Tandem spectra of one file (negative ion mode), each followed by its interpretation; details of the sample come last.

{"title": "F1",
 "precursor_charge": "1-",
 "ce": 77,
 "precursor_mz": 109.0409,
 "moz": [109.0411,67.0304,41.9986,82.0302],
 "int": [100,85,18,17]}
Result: C5H5N2O-; most likely C5H6N2O as [M-H]-. No structure assigned. (p = 0.99). Elutes at 156 s.
Candidates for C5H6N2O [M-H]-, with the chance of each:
N-(1-cyanoethenyl)acetamide, C=C(C#N)NC(C)=O (0.09)
1-(1H-pyrazol-4-yl)ethanone, CC(=O)c1cn[nH]c1 (0.09)
none of these (0.82)
Peak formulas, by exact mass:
41.9986 CNO- loss of C4H5N
67.0304 C3H3N2- loss of C2H2O
82.0302 C4H4NO- loss of HCN
109.0411 C5H5N2O- (precursor)

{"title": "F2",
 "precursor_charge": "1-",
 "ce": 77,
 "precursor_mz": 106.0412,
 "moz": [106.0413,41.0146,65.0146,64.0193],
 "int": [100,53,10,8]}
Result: C5H4N3-; most likely C5H5N3 as [M-H]-. No structure assigned. (p = 0.90). Elutes at 157 s.
Candidates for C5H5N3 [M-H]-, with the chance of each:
5-ethynyl-1H-imidazol-2-amine, C#Cc1cnc(N)[nH]1 (0.11)
CC(CC#N)=NC#N (in silico) (0.04)
none of these (0.85)
Peak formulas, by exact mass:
64.0193 C4H2N- loss of CH2N2
65.0146 C3HN2- loss of C2H3N
106.0413 C5H4N3- (precursor)

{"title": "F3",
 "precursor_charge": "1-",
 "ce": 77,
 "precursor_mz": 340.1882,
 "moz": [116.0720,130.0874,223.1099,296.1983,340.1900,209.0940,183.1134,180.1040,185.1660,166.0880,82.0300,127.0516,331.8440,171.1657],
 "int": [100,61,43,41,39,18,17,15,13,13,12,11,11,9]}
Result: The ion is C16H26N3O5-. (p = 0.99). Elutes at 157 s.
Peak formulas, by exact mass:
82.0300 C4H4NO-
116.0720 C5H10NO2-
127.0516 C5H7N2O2-
130.0874 C6H12NO2-
166.0880 C9H12NO2-
180.1040 C10H14NO2-
183.1134 C9H15N2O2-
185.1660 C10H21N2O-
209.0940 C10H13N2O3-
223.1099 C11H15N2O3-
296.1983 C15H26N3O3- loss of CO2
340.1900 C16H26N3O5- (precursor)

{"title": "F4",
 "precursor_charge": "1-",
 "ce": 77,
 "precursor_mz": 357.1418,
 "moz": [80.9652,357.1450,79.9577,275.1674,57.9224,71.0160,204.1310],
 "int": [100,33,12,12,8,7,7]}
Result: C14H29O6S2-; most likely C14H30O6S2 as [M-H]-. No structure assigned. (p = 0.98). Elutes at 157 s.
Candidates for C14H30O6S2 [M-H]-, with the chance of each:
tetradecane-1,2-disulfonic acid, CCCCCCCCCCCCC(CS(=O)(=O)O)S(=O)(=O)O (0.14)
CCCCC(CCCCC(CCCC)S(=O)(=O)O)S(=O)(=O)O (in silico) (0.04)
none of these (0.82)
Peak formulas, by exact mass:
80.9652 HO3S-
357.1450 C14H29O6S2- (precursor)

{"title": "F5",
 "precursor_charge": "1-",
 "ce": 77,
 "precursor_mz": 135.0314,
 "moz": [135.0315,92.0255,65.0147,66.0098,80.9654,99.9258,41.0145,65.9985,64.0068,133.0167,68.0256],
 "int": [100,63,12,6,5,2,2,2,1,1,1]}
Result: The ion is C5H3N4O-. Likely class: Imidazopyrimidines. (p = 1.00). Elutes at 158 s.
Peak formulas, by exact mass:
65.0147 C3HN2- loss of C2H2N2O
92.0255 C4H2N3- loss of HNCO
135.0315 C5H3N4O- (precursor)

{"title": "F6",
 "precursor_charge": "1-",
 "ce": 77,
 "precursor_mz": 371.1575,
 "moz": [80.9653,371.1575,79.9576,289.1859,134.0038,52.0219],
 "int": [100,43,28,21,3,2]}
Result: The ion is C15H31O6S2-. (p = 0.99). Elutes at 158 s.
Peak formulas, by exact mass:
80.9653 HO3S-
371.1575 C15H31O6S2- (precursor)

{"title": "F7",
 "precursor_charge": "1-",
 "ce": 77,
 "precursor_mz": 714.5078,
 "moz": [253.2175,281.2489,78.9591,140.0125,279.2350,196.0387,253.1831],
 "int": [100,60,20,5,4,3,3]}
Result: PE 16:1_18:1, C39H74NO8P, [M-H]-; phosphatidylethanolamine by its class-specific fragments. Elutes at 159 s.
Peak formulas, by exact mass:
78.9591 O3P-
140.0125 C2H7NO4P-
253.2175 C16H29O2-
281.2489 C18H33O2-

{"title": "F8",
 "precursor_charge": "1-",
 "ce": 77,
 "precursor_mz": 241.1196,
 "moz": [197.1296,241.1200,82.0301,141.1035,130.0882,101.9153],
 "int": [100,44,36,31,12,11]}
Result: C11H17N2O4-; most likely C11H18N2O4 as [M-H]-. No structure assigned. (p = 0.98). Elutes at 159 s.
Candidates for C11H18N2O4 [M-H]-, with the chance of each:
Pyroglutamylleucine, CC(C)CC(NC(=O)C1CCC(=O)N1)C(=O)O (0.41)
PyroglutamylIsoleucine, CCC(C)C(NC(=O)C1CCC(=O)N1)C(=O)O (0.28)
2-[(5-oxopyrrolidine-2-carbonyl)amino]hexanoic acid, CCCCC(NC(=O)C1CCC(=O)N1)C(=O)O (0.05)
none of these (0.26)
Peak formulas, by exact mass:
82.0301 C4H4NO-
130.0882 C6H12NO2-
141.1035 C7H13N2O-
197.1296 C10H17N2O2- loss of CO2
241.1200 C11H17N2O4- (precursor)

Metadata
Species: Escherichia coli
Acquired on: Thermo Orbitrap Exploris 240
Sample metadata: material: bacterial cell pellet; treatment: untreated growth control; time: 0 h; strain: clinical isolate
Project: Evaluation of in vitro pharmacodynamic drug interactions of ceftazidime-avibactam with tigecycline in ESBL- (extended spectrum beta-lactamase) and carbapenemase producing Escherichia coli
